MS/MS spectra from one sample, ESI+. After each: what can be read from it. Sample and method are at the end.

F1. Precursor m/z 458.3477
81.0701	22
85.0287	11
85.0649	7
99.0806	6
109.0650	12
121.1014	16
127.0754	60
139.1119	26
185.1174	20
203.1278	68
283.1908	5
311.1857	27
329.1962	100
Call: C25H48NO6+; most likely C25H44O6 as [M+NH4]+. No structure assigned. Confidence 0.97. Eluted at 11.0 min.
Peak formulas, by exact mass: m/z 81.0701 C6H9+ | m/z 85.0287 C4H5O2+ | m/z 85.0649 C5H9O+ | m/z 99.0806 C6H11O+ | m/z 109.0650 C7H9O+ | m/z 121.1014 C9H13+ | m/z 127.0754 C7H11O2+ | m/z 139.1119 C9H15O+ | m/z 185.1174 C10H17O3+ | m/z 203.1278 C10H19O4+ | m/z 283.1908 C16H27O4+ | m/z 329.1962 C17H29O6+

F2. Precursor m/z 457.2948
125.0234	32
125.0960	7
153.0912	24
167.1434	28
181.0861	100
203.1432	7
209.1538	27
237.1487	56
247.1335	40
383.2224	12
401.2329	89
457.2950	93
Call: Composition C28H41O5+; not identified further. Confidence 0.97. Eluted at 10.8 min.
Peak formulas, by exact mass: m/z 125.0234 C6H5O3+ | m/z 125.0960 C8H13O+ | m/z 153.0912 C9H13O2+ | m/z 167.1434 C11H19O+ | m/z 181.0861 C10H13O3+ | m/z 203.1432 C14H19O+ | m/z 209.1538 C13H21O2+ | m/z 237.1487 C14H21O3+ | m/z 247.1335 C15H19O3+ | m/z 383.2224 C24H31O4+ (loss of C4H10O) | m/z 401.2329 C24H33O5+ (loss of C4H8) | m/z 457.2950 precursor

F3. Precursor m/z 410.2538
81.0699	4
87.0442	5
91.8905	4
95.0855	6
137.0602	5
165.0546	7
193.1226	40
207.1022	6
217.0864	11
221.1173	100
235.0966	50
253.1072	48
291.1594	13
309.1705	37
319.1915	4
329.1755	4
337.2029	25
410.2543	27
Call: Tentative composition C22H36NO6+. Confidence 0.72. Eluted at 10.7 min.
Peak formulas, by exact mass: m/z 81.0699 C6H9+ | m/z 87.0442 C4H7O2+ | m/z 95.0855 C7H11+ | m/z 137.0602 C8H9O2+ | m/z 165.0546 C9H9O3+ | m/z 193.1226 C12H17O2+ | m/z 207.1022 C12H15O3+ | m/z 217.0864 C13H13O3+ | m/z 221.1173 C13H17O3+ | m/z 235.0966 C13H15O4+ | m/z 253.1072 C13H17O5+ | m/z 291.1594 C17H23O4+ | m/z 309.1705 C17H25O5+ | m/z 319.1915 C19H27O4+ (loss of C3H9NO2) | m/z 329.1755 C20H25O4+ (loss of C2H11NO2) | m/z 337.2029 C22H27NO2+• | m/z 410.2543 precursor

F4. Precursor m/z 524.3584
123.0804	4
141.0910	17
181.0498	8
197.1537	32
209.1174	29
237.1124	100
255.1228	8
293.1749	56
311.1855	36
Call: Tentative composition C29H50NO7+. Confidence 0.85. Eluted at 10.9 min.
Peak formulas, by exact mass: m/z 123.0804 C8H11O+ | m/z 141.0910 C8H13O2+ | m/z 181.0498 C9H9O4+ | m/z 197.1537 C12H21O2+ | m/z 209.1174 C12H17O3+ | m/z 237.1124 C13H17O4+ | m/z 255.1228 C13H19O5+ | m/z 293.1749 C17H25O4+ | m/z 311.1855 C17H27O5+

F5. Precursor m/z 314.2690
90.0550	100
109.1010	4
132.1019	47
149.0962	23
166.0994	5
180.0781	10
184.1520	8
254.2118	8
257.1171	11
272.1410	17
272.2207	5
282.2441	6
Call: C18H36NO3+; most likely C18H35NO3 as [M+H]+. No structure assigned. Likely class: Carboxylic acids and derivatives. Confidence 0.91. Eluted at 10.9 min.
Peak formulas, by exact mass: m/z 90.0550 C3H8NO2+ | m/z 109.1010 C8H13+ | m/z 132.1019 C6H14NO2+ | m/z 149.0962 C10H13O+ | m/z 254.2118 C15H28NO2+ (loss of C3H8O)

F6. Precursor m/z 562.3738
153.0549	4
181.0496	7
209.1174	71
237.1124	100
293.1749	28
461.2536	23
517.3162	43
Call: Precursor ion composition C32H52NO7+; no structure assigned. Eluted at 11.0 min.
Peak formulas, by exact mass: m/z 153.0549 C8H9O3+ | m/z 181.0496 C9H9O4+ | m/z 209.1174 C12H17O3+ | m/z 237.1124 C13H17O4+ | m/z 293.1749 C17H25O4+ | m/z 461.2536 C26H37O7+ | m/z 517.3162 C30H45O7+ (loss of C2H7N)

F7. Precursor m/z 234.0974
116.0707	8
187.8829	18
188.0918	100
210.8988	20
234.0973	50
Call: C9H16NO6+; most likely C9H15NO6 as [M+H]+. No structure assigned. Likely class: Carboxylic acids and derivatives. Confidence 0.96. Eluted at 12.0 min.
Candidates for C9H15NO6 [M+H]+, with the chance of each: 2-[bis(1-carboxyethyl)amino]propanoic acid, CC(C(=O)O)N(C(C)C(=O)O)C(C)C(=O)O (0.21) | 2-[[(1S)-1-carboxyethyl]amino]hexanedioic acid, CC(NC(CCCC(=O)O)C(=O)O)C(=O)O (0.08) | not listed (0.71)
Peak formulas, by exact mass: m/z 116.0707 C5H10NO2+ | m/z 188.0918 C8H14NO4+ (loss of CH2O2) | m/z 234.0973 precursor

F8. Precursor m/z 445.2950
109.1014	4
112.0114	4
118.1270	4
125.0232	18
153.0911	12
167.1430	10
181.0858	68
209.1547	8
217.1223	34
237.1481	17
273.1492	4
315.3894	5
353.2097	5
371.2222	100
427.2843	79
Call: Composition C27H41O5+; not identified further. Confidence 0.96. Eluted at 10.9 min.
Peak formulas, by exact mass: m/z 109.1014 C8H13+ | m/z 125.0232 C6H5O3+ | m/z 153.0911 C9H13O2+ | m/z 167.1430 C11H19O+ | m/z 181.0858 C10H13O3+ | m/z 209.1547 C13H21O2+ | m/z 217.1223 C14H17O2+ | m/z 237.1481 C14H21O3+ | m/z 273.1492 C17H21O3+ | m/z 371.2222 C23H31O4+ (loss of C4H10O) | m/z 427.2843 C27H39O4+ (loss of H2O)

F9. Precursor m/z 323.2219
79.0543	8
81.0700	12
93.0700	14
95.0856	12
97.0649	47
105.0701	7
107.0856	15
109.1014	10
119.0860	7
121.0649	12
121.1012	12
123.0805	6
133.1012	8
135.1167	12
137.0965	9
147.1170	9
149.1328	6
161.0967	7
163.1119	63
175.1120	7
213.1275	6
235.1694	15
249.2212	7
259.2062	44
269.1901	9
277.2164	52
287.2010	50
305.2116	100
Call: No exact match. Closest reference: FA 18:2;O3 ([M+H-2H2O]+ 293.2111), shifted by +30.0106 (+CH2O). That gives C19H31O4+. The scaffold is a hypothesis. Eluted at 10.8 min.
Peak formulas, by exact mass: m/z 79.0543 C6H7+ | m/z 81.0700 C6H9+ | m/z 93.0700 C7H9+ | m/z 95.0856 C7H11+ | m/z 97.0649 C6H9O+ | m/z 105.0701 C8H9+ | m/z 107.0856 C8H11+ | m/z 109.1014 C8H13+ | m/z 119.0860 C9H11+ | m/z 121.0649 C8H9O+ | m/z 121.1012 C9H13+ | m/z 123.0805 C8H11O+ | m/z 133.1012 C10H13+ | m/z 135.1167 C10H15+ | m/z 137.0965 C9H13O+ | m/z 147.1170 C11H15+ | m/z 149.1328 C11H17+ | m/z 161.0967 C11H13O+ | m/z 163.1119 C11H15O+ | m/z 175.1120 C12H15O+ | m/z 259.2062 C18H27O+ (loss of CH2O2 + H2O) | m/z 269.1901 C19H25O+ (loss of 3 H2O) | m/z 277.2164 C18H29O2+ (loss of CH2O2) | m/z 287.2010 C19H27O2+ (loss of 2 H2O) | m/z 305.2116 C19H29O3+ (loss of H2O)

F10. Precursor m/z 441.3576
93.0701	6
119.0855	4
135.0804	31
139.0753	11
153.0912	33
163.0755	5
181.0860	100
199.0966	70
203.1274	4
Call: C26H49O5+; most likely C26H48O5 as [M+H]+. No structure assigned. Confidence 0.88. Eluted at 11.5 min.
Peak formulas, by exact mass: m/z 93.0701 C7H9+ | m/z 119.0855 C9H11+ | m/z 135.0804 C9H11O+ | m/z 139.0753 C8H11O2+ | m/z 153.0912 C9H13O2+ | m/z 163.0755 C10H11O2+ | m/z 181.0860 C10H13O3+ | m/z 199.0966 C10H15O4+ | m/z 203.1274 C10H19O4+

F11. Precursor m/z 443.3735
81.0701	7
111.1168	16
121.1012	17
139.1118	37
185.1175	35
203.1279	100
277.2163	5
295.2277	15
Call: C26H51O5+; most likely C26H50O5 as [M+H]+. No structure assigned. Likely class: Fatty Acyls. Confidence 0.95. Eluted at 11.4 min.
Peak formulas, by exact mass: m/z 81.0701 C6H9+ | m/z 111.1168 C8H15+ | m/z 121.1012 C9H13+ | m/z 139.1118 C9H15O+ | m/z 185.1175 C10H17O3+ | m/z 203.1279 C10H19O4+

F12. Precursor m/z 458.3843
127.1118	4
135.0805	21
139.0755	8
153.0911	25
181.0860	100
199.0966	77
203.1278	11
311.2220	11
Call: Composition C26H52NO5+; not identified further. Likely class: Fatty Acyls. Confidence 0.98. Eluted at 11.6 min.
Peak formulas, by exact mass: m/z 127.1118 C8H15O+ | m/z 135.0805 C9H11O+ | m/z 139.0755 C8H11O2+ | m/z 153.0911 C9H13O2+ | m/z 181.0860 C10H13O3+ | m/z 199.0966 C10H15O4+ | m/z 203.1278 C10H19O4+

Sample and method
Source given for the study: Ocean Environmental Samples
MS platform: Q Exactive
This injection: method: Q Exactive LC-MS
Data set: 220420 PlumesBlooms EnvMetabOrbi
MassIVE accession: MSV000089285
